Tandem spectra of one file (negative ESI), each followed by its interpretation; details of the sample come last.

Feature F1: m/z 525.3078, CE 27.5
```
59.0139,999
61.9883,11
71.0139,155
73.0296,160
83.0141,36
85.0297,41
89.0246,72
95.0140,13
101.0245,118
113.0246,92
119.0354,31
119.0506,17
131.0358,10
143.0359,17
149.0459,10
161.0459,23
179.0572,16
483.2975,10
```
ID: Likely formula C28H46O9 ([M-H]-, ion C28H45O9-). Estimated probability 0.96.
Peak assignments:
  59.0139 C2H3O2-
  71.0139 C3H3O2-
  73.0296 C3H5O2-
  85.0297 C4H5O2-
  89.0246 C3H5O3-
  101.0245 C4H5O3-
  113.0246 C5H5O3-

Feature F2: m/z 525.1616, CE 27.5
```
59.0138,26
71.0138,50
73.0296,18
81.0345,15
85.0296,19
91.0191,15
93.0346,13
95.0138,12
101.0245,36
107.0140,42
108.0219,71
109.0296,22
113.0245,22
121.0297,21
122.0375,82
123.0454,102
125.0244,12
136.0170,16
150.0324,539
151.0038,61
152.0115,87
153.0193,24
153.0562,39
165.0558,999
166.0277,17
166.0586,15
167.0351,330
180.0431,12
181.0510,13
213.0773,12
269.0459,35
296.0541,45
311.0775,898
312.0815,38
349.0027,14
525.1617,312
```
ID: Likely formula C24H30O13 ([M-H]-, ion C24H29O13-). Estimated probability 0.95.
Peak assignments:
  71.0138 C3H3O2-
  123.0454 C7H7O2-
  150.0324 C8H6O3-•
  165.0558 C9H9O3-
  167.0351 C8H7O4-
  311.0775 C14H15O8-
  525.1617 C24H29O13- (precursor)

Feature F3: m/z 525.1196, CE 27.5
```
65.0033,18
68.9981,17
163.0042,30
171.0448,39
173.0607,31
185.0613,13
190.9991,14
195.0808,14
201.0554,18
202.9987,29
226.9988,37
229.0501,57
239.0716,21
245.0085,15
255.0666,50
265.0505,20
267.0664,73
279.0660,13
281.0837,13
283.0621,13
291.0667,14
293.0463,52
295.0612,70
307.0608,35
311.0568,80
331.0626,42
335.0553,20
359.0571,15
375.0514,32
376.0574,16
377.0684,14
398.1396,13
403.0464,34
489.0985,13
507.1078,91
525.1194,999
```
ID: Likely formula C30H22O9 ([M-H]-, ion C30H21O9-). Estimated probability 1.00.
Peak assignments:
  65.0033 C4HO-
  68.9981 C3HO2-
  171.0448 C11H7O2-
  173.0607 C11H9O2-
  185.0613 C12H9O2-
  195.0808 C14H11O-
  201.0554 C12H9O3-
  229.0501 C13H9O4-
  239.0716 C15H11O3-
  255.0666 C15H11O4-
  265.0505 C16H9O4-
  267.0664 C16H11O4-
  279.0660 C17H11O4-
  283.0621 C16H11O5-
  291.0667 C18H11O4-
  293.0463 C17H9O5-
  295.0612 C17H11O5-
  307.0608 C18H11O5-
  311.0568 C17H11O6-
  331.0626 C20H11O5-
  335.0553 C19H11O6-
  359.0571 C21H11O6-
  375.0514 C21H11O7-
  377.0684 C21H13O7-
  489.0985 C30H17O7-
  507.1078 C30H19O8-
  525.1194 C30H21O9- (precursor)

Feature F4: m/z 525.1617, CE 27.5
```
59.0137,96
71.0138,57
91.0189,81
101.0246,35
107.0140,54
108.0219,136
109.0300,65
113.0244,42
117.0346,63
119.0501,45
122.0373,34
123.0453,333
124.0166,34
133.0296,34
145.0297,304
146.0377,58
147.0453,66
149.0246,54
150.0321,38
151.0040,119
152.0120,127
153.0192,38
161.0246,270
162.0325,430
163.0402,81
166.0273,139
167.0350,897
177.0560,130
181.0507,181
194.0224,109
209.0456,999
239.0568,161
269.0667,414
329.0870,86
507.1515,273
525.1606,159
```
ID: Likely formula C24H30O13 ([M-H]-, ion C24H29O13-). Likely class: Tannins. Estimated probability 1.00.
Possible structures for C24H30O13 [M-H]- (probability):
  13% COc1cc(C(=O)OCC2OC(OCC(O)C(O)c3ccc(O)c(OC)c3)C(O)C(O)C2O)ccc1O
  4% COc1cc(C(=O)OCC2OC(OC(CO)C(O)c3ccc(O)c(OC)c3)C(O)C(O)C2O)ccc1O (in silico)
  83% other
Peak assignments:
  59.0137 C2H3O2-
  71.0138 C3H3O2-
  108.0219 C6H4O2-•
  109.0300 C6H5O2-
  113.0244 C5H5O3-
  117.0346 C8H5O-
  119.0501 C8H7O-
  123.0453 C7H7O2-
  145.0297 C9H5O2-
  147.0453 C9H7O2-
  149.0246 C8H5O3-
  152.0120 C7H4O4-•
  161.0246 C9H5O3-
  162.0325 C9H6O3-•
  163.0402 C9H7O3-
  166.0273 C8H6O4-•
  167.0350 C8H7O4-
  177.0560 C10H9O3-
  181.0507 C9H9O4-
  194.0224 C9H6O5-•
  209.0456 C10H9O5-
  239.0568 C11H11O6-
  269.0667 C12H13O7-
  507.1515 C24H27O12-
  525.1606 C24H29O13- (precursor)

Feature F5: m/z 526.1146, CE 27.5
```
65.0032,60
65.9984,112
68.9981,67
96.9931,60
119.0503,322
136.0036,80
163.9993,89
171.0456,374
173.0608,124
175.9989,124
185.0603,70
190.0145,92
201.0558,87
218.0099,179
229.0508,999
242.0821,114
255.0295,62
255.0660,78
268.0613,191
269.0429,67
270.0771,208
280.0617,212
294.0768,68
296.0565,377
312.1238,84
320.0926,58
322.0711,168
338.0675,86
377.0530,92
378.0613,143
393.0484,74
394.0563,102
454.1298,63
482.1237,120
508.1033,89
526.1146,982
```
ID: Ion formula probably C29H20NO9-. Estimated probability 0.69.
Peak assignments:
  65.0032 C4HO-
  65.9984 C3NO-
  68.9981 C3HO2-
  96.9931 C4HO3-
  119.0503 C8H7O-
  171.0456 C11H7O2-
  173.0608 C11H9O2-
  185.0603 C12H9O2-
  201.0558 C12H9O3-
  229.0508 C13H9O4-
  242.0821 C14H12NO3-
  255.0660 C15H11O4-
  268.0613 C15H10NO4-
  270.0771 C15H12NO4-
  280.0617 C16H10NO4-
  294.0768 C17H12NO4-
  296.0565 C16H10NO5-
  320.0926 C19H14NO4-
  338.0675 C18H12NO6-
  378.0613 C20H12NO7-
  394.0563 C20H12NO8-
  454.1298 C27H20NO6-
  482.1237 C28H20NO7-
  508.1033 C29H18NO8-
  526.1146 C29H20NO9- (precursor)

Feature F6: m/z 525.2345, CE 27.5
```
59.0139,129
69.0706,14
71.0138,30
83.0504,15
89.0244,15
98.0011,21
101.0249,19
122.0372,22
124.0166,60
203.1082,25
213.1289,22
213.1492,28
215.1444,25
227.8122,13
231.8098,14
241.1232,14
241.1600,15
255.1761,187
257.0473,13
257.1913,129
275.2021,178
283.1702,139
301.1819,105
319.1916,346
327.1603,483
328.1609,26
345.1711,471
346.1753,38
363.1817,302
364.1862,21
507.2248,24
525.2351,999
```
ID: Likely formula C26H38O11 ([M-H]-, ion C26H37O11-). Estimated probability 0.99.
Peak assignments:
  59.0139 C2H3O2-
  71.0138 C3H3O2-
  124.0166 C6H4O3-•
  203.1082 C13H15O2-
  213.1289 C15H17O-
  213.1492 C12H21O3-
  215.1444 C15H19O-
  255.1761 C18H23O-
  257.1913 C18H25O-
  275.2021 C18H27O2-
  283.1702 C19H23O2-
  301.1819 C19H25O3-
  319.1916 C19H27O4-
  327.1603 C20H23O4-
  345.1711 C20H25O5-
  363.1817 C20H27O6-
  507.2248 C26H35O10-
  525.2351 C26H37O11- (precursor)

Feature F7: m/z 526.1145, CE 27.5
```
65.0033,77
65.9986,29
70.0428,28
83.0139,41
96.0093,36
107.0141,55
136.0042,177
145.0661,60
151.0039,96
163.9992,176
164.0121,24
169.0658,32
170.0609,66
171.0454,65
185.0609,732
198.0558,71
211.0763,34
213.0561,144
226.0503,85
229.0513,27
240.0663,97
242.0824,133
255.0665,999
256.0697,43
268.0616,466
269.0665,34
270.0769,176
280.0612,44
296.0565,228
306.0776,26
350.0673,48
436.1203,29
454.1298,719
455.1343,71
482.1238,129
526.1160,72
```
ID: Formula only (level 4): C29H21NO9, [M-H]-.
Peak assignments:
  65.0033 C4HO-
  83.0139 C4H3O2-
  145.0661 C10H9O-
  170.0609 C11H8NO-
  171.0454 C11H7O2-
  185.0609 C12H9O2-
  198.0558 C12H8NO2-
  213.0561 C13H9O3-
  226.0503 C13H8NO3-
  240.0663 C14H10NO3-
  242.0824 C14H12NO3-
  255.0665 C15H11O4-
  268.0616 C15H10NO4-
  270.0769 C15H12NO4-
  280.0612 C16H10NO4-
  296.0565 C16H10NO5-
  350.0673 C19H12NO6-
  454.1298 C27H20NO6-
  482.1238 C28H20NO7-
  526.1160 C29H20NO9- (precursor)

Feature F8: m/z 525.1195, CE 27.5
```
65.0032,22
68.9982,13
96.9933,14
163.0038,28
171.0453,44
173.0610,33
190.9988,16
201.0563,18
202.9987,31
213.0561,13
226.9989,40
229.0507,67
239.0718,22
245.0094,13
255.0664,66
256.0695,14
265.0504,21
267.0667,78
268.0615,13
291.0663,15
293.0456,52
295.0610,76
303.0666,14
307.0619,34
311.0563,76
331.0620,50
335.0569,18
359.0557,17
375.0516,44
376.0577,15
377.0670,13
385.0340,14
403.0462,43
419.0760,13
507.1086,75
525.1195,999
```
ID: Likely formula C30H22O9 ([M-H]-, ion C30H21O9-). Estimated probability 1.00.
Peak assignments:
  65.0032 C4HO-
  68.9982 C3HO2-
  96.9933 C4HO3-
  171.0453 C11H7O2-
  173.0610 C11H9O2-
  201.0563 C12H9O3-
  213.0561 C13H9O3-
  229.0507 C13H9O4-
  239.0718 C15H11O3-
  255.0664 C15H11O4-
  265.0504 C16H9O4-
  267.0667 C16H11O4-
  291.0663 C18H11O4-
  293.0456 C17H9O5-
  295.0610 C17H11O5-
  303.0666 C19H11O4-
  307.0619 C18H11O5-
  311.0563 C17H11O6-
  331.0620 C20H11O5-
  335.0569 C19H11O6-
  359.0557 C21H11O6-
  375.0516 C21H11O7-
  377.0670 C21H13O7-
  507.1086 C30H19O8-
  525.1195 C30H21O9- (precursor)

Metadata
Study organism: Scutellaria barbata
MS platform: Q Exactive
Study: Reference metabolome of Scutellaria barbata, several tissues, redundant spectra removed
